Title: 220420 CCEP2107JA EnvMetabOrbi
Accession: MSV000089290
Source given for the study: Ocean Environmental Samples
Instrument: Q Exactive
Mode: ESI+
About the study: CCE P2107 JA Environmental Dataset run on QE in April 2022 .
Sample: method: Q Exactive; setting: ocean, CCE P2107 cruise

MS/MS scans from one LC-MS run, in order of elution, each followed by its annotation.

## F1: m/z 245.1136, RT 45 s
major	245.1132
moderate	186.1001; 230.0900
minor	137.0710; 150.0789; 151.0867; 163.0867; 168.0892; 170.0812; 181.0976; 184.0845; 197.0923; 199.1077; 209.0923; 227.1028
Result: The ion is C10H17N2O5+. Likely class: Carboxylic acids and derivatives. Confidence 1.00.
Annotated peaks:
- 137.0710: C7H9N2O+ (C3H8O4 lost)
- 151.0867: C8H11N2O+ (C2H6O4 lost)
- 170.0812: C8H12NO3+ (C2H5NO2 lost)
- 197.0923: C9H13N2O3+ (CH4O2 lost)
- 199.1077: C9H15N2O3+ (CH2O2 lost)
- 209.0923: C10H13N2O3+ (2 H2O lost)
- 227.1028: C10H15N2O4+ (H2O lost)
- 230.0900: C9H14N2O5+•
- 245.1132: precursor

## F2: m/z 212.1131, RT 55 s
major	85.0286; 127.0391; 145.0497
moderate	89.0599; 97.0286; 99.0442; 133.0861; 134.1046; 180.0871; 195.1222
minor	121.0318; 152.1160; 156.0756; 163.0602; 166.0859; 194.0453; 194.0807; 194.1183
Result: Ion C7H18NO6+, likely [M+NH4]+ of C7H14O6; structure open. Confidence 0.94.
Annotated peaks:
- 85.0286: C4H5O2+ (C3H13NO4 lost)
- 89.0599: C4H9O2+ (C3H9NO4 lost)
- 97.0286: C5H5O2+ (C2H13NO4 lost)
- 99.0442: C5H7O2+ (C2H11NO4 lost)
- 127.0391: C6H7O3+ (CH11NO3 lost)
- 145.0497: C6H9O4+ (CH9NO2 lost)
- 163.0602: C6H11O5+ (CH7NO lost)
- 180.0871: C6H14NO5+ (CH4O lost)

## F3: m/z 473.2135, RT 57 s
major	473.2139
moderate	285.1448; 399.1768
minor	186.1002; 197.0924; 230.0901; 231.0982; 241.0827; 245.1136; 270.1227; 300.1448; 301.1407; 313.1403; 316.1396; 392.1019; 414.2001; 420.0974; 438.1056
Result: Not annotated.

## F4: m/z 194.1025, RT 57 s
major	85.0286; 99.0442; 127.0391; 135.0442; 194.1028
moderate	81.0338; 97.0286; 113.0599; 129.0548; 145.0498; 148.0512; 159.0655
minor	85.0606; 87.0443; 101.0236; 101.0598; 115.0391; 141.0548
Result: Ion C7H16NO5+, likely [M+NH4]+ of C7H12O5; structure open. Confidence 0.98.
Annotated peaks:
- 81.0338: C5H5O+ (C2H11NO4 lost)
- 85.0286: C4H5O2+ (C3H11NO3 lost)
- 87.0443: C4H7O2+ (C3H9NO3 lost)
- 97.0286: C5H5O2+ (C2H11NO3 lost)
- 99.0442: C5H7O2+ (C2H9NO3 lost)
- 101.0236: C4H5O3+ (C3H11NO2 lost)
- 101.0598: C5H9O2+ (C2H7NO3 lost)
- 113.0599: C6H9O2+ (CH7NO3 lost)
- 115.0391: C5H7O3+ (C2H9NO2 lost)
- 127.0391: C6H7O3+ (CH9NO2 lost)
- 129.0548: C6H9O3+ (CH7NO2 lost)
- 141.0548: C7H9O3+ (2 H2O + NH3 lost)
- 145.0498: C6H9O4+ (CH7NO lost)
- 159.0655: C7H11O4+ (H2O + NH3 lost)
- 194.1028: precursor

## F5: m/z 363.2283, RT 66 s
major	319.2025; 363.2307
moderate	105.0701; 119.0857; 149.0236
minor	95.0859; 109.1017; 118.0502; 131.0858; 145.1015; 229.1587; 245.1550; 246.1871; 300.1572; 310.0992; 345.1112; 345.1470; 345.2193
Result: No confident match or formula.

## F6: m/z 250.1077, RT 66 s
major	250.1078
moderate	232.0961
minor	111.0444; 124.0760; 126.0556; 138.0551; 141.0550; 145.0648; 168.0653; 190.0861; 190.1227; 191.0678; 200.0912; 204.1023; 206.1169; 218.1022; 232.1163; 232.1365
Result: The ion is C13H16NO4+. Confidence 0.93.
Annotated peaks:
- 111.0444: C6H7O2+ (C7H9NO2 lost)
- 124.0760: C7H10NO+ (C6H6O3 lost)
- 126.0556: C6H8NO2+ (C7H8O2 lost)
- 138.0551: C7H8NO2+ (C6H8O2 lost)
- 141.0550: C7H9O3+ (C6H7NO lost)
- 145.0648: C10H9O+ (C3H7NO3 lost)
- 168.0653: C8H10NO3+ (C5H6O lost)
- 190.0861: C11H12NO2+ (C2H4O2 lost)
- 200.0912: C9H14NO4+ (C4H2 lost)
- 204.1023: C12H14NO2+ (CH2O2 lost)
- 206.1169: C12H16NO2+ (CO2 lost)
- 232.0961: C13H14NO3+ (H2O lost)
- 250.1078: precursor

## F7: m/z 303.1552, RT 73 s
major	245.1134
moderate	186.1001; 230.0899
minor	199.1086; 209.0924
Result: Ion C13H23N2O6+, likely [M+H]+ of C13H22N2O6; structure open. Confidence 0.97.
Chance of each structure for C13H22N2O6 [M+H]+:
- Palythinol, COC1=C(NCC(=O)O)CC(O)(CO)CC1=NC(C)CO, p=45%
- COC1=C(NCC(C)O)CC(O)(CO)CC1=NCC(=O)O, p=10%
- not listed, p=45%
Annotated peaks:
- 209.0924: C10H13N2O3+ (C3H10O3 lost)
- 230.0899: C9H14N2O5+•
- 245.1134: C10H17N2O5+ (C3H6O lost)

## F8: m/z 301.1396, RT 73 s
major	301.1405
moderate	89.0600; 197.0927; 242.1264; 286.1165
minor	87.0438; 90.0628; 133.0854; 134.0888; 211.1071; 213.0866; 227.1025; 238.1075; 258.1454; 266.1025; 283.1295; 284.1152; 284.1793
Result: Ion C13H21N2O6+, likely [M+H]+ of C13H20N2O6; structure open. Confidence 0.83.
Chance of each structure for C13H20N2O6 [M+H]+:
- COC1=C(NC=CCO)CC(O)(CO)CC1=NCC(=O)O (in silico), p=7%
- COC1=C(NC=CO)CC(O)(CO)CC1=NC(C)C(=O)O (in silico), p=3%
- COC1=C(NC=CO)CC(O)(CO)CC1=NC=C(O)CO (in silico), p=3%
- not listed, p=87%
Annotated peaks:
- 87.0438: C4H7O2+
- 89.0600: C4H9O2+
- 197.0927: C9H13N2O3+ (C4H8O3 lost)
- 211.1071: C10H15N2O3+ (C3H6O3 lost)
- 213.0866: C9H13N2O4+ (C4H8O2 lost)
- 227.1025: C10H15N2O4+ (C3H6O2 lost)
- 238.1075: C12H16NO4+ (CH5NO2 lost)
- 242.1264: C11H18N2O4+•
- 266.1025: C13H16NO5+ (H2O + NH3 lost)
- 283.1295: C13H19N2O5+ (H2O lost)
- 286.1165: C12H18N2O6+•
- 301.1405: precursor

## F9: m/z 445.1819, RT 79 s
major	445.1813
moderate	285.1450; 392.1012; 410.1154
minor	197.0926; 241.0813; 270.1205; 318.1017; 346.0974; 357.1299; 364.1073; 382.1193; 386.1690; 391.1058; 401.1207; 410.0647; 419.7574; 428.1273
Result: Not annotated.

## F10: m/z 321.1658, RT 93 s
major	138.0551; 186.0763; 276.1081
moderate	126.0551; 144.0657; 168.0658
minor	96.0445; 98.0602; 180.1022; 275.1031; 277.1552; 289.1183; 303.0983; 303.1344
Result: The ion is C13H25N2O7+. Likely class: Organooxygen compounds. Confidence 1.00.
Annotated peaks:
- 126.0551: C6H8NO2+ (C7H17NO5 lost)
- 138.0551: C7H8NO2+ (C6H17NO5 lost)
- 144.0657: C6H10NO3+ (C7H15NO4 lost)
- 168.0658: C8H10NO3+ (C5H15NO4 lost)
- 180.1022: C10H14NO2+ (C3H11NO5 lost)
- 186.0763: C8H12NO4+ (C5H13NO3 lost)
- 276.1081: C11H18NO7+ (C2H7N lost)

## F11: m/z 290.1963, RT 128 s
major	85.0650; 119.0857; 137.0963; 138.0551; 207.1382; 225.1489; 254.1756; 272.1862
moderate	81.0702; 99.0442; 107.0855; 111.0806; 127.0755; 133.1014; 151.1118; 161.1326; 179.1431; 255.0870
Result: The ion is C14H28NO5+. Confidence 0.99.
Annotated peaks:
- 81.0702: C6H9+
- 85.0650: C5H9O+
- 99.0442: C5H7O2+ (C9H21NO3 lost)
- 107.0855: C8H11+ (C6H17NO5 lost)
- 111.0806: C7H11O+ (C7H17NO4 lost)
- 119.0857: C9H11+ (C5H17NO5 lost)
- 127.0755: C7H11O2+ (C7H17NO3 lost)
- 137.0963: C9H13O+ (C5H15NO4 lost)
- 138.0551: C7H8NO2+ (C7H20O3 lost)
- 151.1118: C10H15O+ (C4H13NO4 lost)
- 161.1326: C12H17+ (C2H11NO5 lost)
- 179.1431: C12H19O+ (C2H9NO4 lost)
- 207.1382: C13H19O2+ (CH9NO3 lost)
- 225.1489: C13H21O3+ (CH7NO2 lost)
- 254.1756: C14H24NO3+ (2 H2O lost)
- 272.1862: C14H26NO4+ (H2O lost)

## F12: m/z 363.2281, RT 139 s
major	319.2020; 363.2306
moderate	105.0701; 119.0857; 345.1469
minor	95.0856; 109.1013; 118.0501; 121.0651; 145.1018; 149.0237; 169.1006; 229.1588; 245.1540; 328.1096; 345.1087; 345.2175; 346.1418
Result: No annotation.
